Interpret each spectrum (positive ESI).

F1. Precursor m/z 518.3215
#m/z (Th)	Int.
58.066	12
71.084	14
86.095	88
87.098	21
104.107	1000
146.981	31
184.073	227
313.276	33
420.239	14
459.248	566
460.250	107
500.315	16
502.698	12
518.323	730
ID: The precursor loses C3H9N (trimethylamine) to 459.248. Characteristic ions: 104.107 choline. [M+Na]+ of LPC 16:0, C24H50NO7P; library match, given at the level the spectrum supports. Branching and the place of the chain on the backbone are not determined. Class: lysophosphatidylcholine. Observed at 298 s.

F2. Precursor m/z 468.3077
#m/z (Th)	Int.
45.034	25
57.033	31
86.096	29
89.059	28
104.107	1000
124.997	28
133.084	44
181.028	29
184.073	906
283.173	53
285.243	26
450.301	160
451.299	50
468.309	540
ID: Assigned ions: 184.073 C5H15NO4P+, 104.107 C5H14NO+. [M+H]+ of LPC 14:0, C22H46NO7P (rule-based lipid annotation). The spectrum gives chain length, not branching or attachment site. Observed at 389 s.

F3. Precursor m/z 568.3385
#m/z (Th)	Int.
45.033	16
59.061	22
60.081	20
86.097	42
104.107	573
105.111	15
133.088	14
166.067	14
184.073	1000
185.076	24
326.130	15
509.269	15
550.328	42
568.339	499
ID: Main product ions: 184.073 C5H15NO4P+, 104.107 C5H14NO+. Level 3: LPC 22:6 | C30H50NO7P | [M+H]+. Observed at 348 s.

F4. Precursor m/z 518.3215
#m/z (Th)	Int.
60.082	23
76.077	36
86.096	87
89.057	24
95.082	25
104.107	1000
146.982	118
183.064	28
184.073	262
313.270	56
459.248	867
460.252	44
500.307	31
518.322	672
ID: Main product ions: 459.248 C21H41NaO7P+, 146.982 C2H5NaO4P+, 104.107 C5H14NO+, 86.096 C5H12N+. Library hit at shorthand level: LPC 16:0 | C24H50NO7P | [M+Na]+. (lysophosphatidylcholine). Observed at 333 s.

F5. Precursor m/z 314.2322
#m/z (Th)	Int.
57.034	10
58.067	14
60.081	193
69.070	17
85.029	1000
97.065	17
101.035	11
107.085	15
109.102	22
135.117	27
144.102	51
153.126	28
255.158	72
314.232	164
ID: Peaks explained: 255.158 C14H23O4+, 85.029 C4H5O2+, 60.081 C3H10N+. The ion is C17H32NO4+. Likely class: Fatty Acyls. Estimated probability 1.00. Observed at 286 s.

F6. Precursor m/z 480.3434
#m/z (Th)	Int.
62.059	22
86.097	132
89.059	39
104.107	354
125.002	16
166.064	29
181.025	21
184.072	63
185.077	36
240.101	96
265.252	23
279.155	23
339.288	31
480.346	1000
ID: Fragment formulas: 339.288 C21H39O3+, 265.252 C18H33O+, 181.025 C5H10O5P+, 104.107 C5H14NO+, 86.097 C5H12N+, 62.059 C2H8NO+. Likely formula C24H50NO6P ([M+H]+, ion C24H51NO6P+). Likely class: Glycerophospholipids. Estimated probability 0.93. Observed at 375 s.

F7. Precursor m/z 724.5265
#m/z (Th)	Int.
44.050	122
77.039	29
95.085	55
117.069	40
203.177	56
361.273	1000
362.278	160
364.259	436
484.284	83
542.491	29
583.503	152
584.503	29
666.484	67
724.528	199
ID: Assigned ions: 666.484 C38H69NO6P+, 361.273 C23H37O3+, 95.085 C7H11+, 44.050 C2H6N+. Likely formula C41H74NO7P ([M+H]+, ion C41H75NO7P+). Likely class: Glycerophospholipids. Estimated probability 0.95. Observed at 362 s.

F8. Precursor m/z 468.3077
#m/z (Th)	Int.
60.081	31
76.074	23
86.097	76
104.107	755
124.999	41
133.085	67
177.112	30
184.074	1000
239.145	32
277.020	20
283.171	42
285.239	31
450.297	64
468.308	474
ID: Fragments: 184.074 C5H15NO4P+, 104.107 C5H14NO+, 86.097 C5H12N+. [M+H]+ of LPC 14:0, C22H46NO7P (rule-based lipid annotation). Branching and the place of the chain on the backbone are not determined. Observed at 348 s.

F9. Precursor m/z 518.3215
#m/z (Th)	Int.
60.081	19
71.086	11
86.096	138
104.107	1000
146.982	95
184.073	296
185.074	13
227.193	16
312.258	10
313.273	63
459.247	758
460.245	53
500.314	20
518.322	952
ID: Assigned ions: 459.247 C21H41NaO7P+, 104.107 C5H14NO+, 86.096 C5H12N+. [M+Na]+ of LPC 16:0, C24H50NO7P; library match, given at the level the spectrum supports. Compound class: lysophosphatidylcholine. Observed at 368 s.

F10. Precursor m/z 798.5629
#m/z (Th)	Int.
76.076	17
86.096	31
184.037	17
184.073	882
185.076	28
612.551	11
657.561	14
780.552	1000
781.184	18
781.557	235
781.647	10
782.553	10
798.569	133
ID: Assigned ions: 780.552 C44H79NO8P+, 184.073 C5H15NO4P+. [M+H]+ of PC 36:4;O, C44H80NO9P. Estimated probability 0.93. Observed at 324 s.

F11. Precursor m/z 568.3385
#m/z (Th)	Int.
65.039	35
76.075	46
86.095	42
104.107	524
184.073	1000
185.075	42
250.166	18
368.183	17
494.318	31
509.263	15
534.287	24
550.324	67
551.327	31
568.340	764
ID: Level 3: LPC 22:6 | C30H50NO7P | [M+H]+. Observed at 346 s.

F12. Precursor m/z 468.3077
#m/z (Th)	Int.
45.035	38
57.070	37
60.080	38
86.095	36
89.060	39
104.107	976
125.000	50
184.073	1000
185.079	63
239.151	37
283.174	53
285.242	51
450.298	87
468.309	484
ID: Lipid: LPC 14:0 (C22H46NO7P, [M+H]+). Observed at 354 s.

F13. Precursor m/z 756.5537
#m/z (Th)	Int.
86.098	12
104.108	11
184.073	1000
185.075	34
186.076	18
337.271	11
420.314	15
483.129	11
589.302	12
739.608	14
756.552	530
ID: Fragments are those of a phosphatidylcholine. Mass fits PC 34:3, C42H78NO8P, as [M+H]+. Observed at 338 s.

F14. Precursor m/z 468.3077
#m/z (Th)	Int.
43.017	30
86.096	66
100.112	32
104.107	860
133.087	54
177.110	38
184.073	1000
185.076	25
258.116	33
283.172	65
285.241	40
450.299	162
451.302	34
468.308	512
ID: Main product ions: 450.299 C22H45NO6P+, 184.073 C5H15NO4P+, 104.107 C5H14NO+, 86.096 C5H12N+. Fragments are those of a lysophosphatidylcholine. Mass fits LPC 14:0, C22H46NO7P, as [M+H]+. Branching and the place of the chain on the backbone are not determined. Observed at 315 s.

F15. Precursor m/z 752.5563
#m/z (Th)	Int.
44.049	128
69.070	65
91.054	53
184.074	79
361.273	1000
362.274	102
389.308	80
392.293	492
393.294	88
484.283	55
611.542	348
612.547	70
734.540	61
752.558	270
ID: Fragment formulas: 361.273 C23H37O3+, 184.074 C5H15NO4P+, 69.070 C5H9+, 44.049 C2H6N+. The ion is C43H79NO7P+. Likely class: Glycerophospholipids. Estimated probability 0.99. Observed at 327 s.

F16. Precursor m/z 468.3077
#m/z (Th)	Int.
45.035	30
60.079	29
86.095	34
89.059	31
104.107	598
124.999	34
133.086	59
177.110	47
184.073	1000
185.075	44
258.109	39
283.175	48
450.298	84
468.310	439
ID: Fragment formulas: 450.298 C22H45NO6P+, 184.073 C5H15NO4P+, 104.107 C5H14NO+. [M+H]+ of LPC 14:0, C22H46NO7P (rule-based lipid annotation). The spectrum gives chain length, not branching or attachment site. Observed at 387 s.

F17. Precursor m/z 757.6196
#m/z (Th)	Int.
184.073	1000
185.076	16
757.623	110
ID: [M+H]+ of SM 38:2;O2, C43H85N2O6P. Estimated probability 0.93. Observed at 412 s.

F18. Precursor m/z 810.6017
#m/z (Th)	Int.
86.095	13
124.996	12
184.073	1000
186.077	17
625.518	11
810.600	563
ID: phosphatidylcholine; PC 38:4; C46H84NO8P; [M+H]+. Only the total of carbons and double bonds is known. Observed at 396 s.

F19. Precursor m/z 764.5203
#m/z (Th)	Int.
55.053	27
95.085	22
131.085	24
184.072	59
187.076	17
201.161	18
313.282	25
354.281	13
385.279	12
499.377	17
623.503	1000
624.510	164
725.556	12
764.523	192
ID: Fragment formulas: 624.510 C37H71NO4P+, 623.503 C41H67O4+, 184.072 C5H15NO4P+. The ion is C43H75NO8P+. Likely class: Glycerophospholipids. Estimated probability 0.98. Observed at 400 s.

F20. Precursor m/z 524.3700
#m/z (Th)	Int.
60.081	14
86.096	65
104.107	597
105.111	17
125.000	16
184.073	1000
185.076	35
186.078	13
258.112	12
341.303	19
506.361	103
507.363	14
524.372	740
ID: Main product ions: 184.073 C5H15NO4P+, 104.107 C5H14NO+. lysophosphatidylcholine; LPC 18:0; C26H54NO7P; [M+H]+. Observed at 349 s.

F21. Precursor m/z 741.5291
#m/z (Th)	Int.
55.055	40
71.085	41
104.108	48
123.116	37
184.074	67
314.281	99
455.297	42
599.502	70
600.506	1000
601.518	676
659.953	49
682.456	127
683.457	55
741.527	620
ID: No annotation. Observed at 418 s.

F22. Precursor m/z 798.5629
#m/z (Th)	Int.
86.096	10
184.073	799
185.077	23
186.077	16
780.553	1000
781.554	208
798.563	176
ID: [M+H]+ of PC 36:4;O, C44H80NO9P. Estimated probability 0.93. Observed at 292 s.

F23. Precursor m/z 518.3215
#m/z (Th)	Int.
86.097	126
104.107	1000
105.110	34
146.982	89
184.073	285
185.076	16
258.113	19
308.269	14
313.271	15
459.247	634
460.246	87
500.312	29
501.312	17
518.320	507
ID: Neutral losses: C3H9N (trimethylamine) to 459.247. Diagnostic: 104.107 choline. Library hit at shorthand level: LPC 16:0 | C24H50NO7P | [M+Na]+. Compound class: lysophosphatidylcholine. Observed at 370 s.

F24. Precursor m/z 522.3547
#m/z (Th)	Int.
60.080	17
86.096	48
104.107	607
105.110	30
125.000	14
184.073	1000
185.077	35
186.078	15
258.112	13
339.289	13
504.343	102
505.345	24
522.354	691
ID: Fragment formulas: 504.343 C26H51NO6P+, 184.073 C5H15NO4P+, 104.107 C5H14NO+. [M+H]+ of LPC 18:1, C26H52NO7P (rule-based lipid annotation). Observed at 350 s.

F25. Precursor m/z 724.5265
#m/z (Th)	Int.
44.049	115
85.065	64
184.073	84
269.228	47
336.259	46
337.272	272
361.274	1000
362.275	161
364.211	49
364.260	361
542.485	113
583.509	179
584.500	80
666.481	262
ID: Peaks explained: 364.260 C18H39NO4P+, 361.274 C23H37O3+, 337.272 C21H37O3+. The ion is C41H75NO7P+. Likely class: Glycerophospholipids. Estimated probability 0.99. Observed at 399 s.

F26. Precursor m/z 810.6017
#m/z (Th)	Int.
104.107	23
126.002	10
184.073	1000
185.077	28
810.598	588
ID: [M+H]+ of PC 38:4, C46H84NO8P. Estimated probability 0.98. Observed at 361 s.

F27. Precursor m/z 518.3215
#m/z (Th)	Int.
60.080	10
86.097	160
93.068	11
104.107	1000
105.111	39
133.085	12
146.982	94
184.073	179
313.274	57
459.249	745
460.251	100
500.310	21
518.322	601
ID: Assigned ions: 459.249 C21H41NaO7P+, 313.274 C19H37O3+, 146.982 C2H5NaO4P+, 104.107 C5H14NO+, 86.097 C5H12N+. Lipid LPC 16:0 (C24H50NO7P, [M+Na]+), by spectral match. The spectrum gives chain length, not branching or attachment site. Class: lysophosphatidylcholine. Observed at 402 s.

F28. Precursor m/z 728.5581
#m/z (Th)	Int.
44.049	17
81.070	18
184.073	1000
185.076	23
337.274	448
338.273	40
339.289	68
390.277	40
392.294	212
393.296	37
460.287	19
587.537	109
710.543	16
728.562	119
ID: Fragment formulas: 587.537 C39H71O3+, 392.294 C27H38NO+, 337.274 C21H37O3+, 184.073 C5H15NO4P+. The ion is C41H79NO7P+. Likely class: Glycerophospholipids. Estimated probability 1.00. Observed at 389 s.

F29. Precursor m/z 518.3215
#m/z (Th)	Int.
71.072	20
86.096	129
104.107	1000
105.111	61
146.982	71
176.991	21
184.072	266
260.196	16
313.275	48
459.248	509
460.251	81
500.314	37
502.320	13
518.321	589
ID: Losses: C3H9N (trimethylamine) to 459.248. Diagnostic: 104.107 choline. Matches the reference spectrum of LPC 16:0: C24H50NO7P, ion [M+Na]+. (lysophosphatidylcholine). Observed at 300 s.

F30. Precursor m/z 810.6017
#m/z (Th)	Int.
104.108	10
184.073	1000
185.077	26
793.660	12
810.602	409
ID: [M+H]+ of PC 38:4, C46H84NO8P. Estimated probability 0.98. Observed at 360 s.

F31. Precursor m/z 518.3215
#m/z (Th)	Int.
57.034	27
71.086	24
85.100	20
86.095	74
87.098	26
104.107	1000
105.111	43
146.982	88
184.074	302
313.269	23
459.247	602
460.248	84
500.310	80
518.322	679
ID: Fragments: 459.247 C21H41NaO7P+, 104.107 C5H14NO+. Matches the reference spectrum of LPC 16:0: C24H50NO7P, ion [M+Na]+. Branching and the place of the chain on the backbone are not determined. Compound class: lysophosphatidylcholine. Observed at 336 s.

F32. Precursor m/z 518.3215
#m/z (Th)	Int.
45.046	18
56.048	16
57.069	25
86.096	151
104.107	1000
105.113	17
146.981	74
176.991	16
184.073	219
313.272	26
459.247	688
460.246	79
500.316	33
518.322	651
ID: Fragment formulas: 459.247 C21H41NaO7P+, 104.107 C5H14NO+. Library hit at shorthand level: LPC 16:0 | C24H50NO7P | [M+Na]+. Class: lysophosphatidylcholine. Observed at 404 s.

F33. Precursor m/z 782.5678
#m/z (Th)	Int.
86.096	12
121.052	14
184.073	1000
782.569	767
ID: Likely formula C44H80NO8P ([M+H]+, ion C44H81NO8P+). Likely class: Glycerophospholipids. Estimated probability 0.94. Observed at 341 s.

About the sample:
Sample origin: Homo sapiens
Mass spectrometer: 6545 Q-TOF LC/MS
Study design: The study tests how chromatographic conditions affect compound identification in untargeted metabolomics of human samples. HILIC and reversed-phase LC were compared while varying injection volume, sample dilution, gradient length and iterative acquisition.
Dose: 10 uL injection
Data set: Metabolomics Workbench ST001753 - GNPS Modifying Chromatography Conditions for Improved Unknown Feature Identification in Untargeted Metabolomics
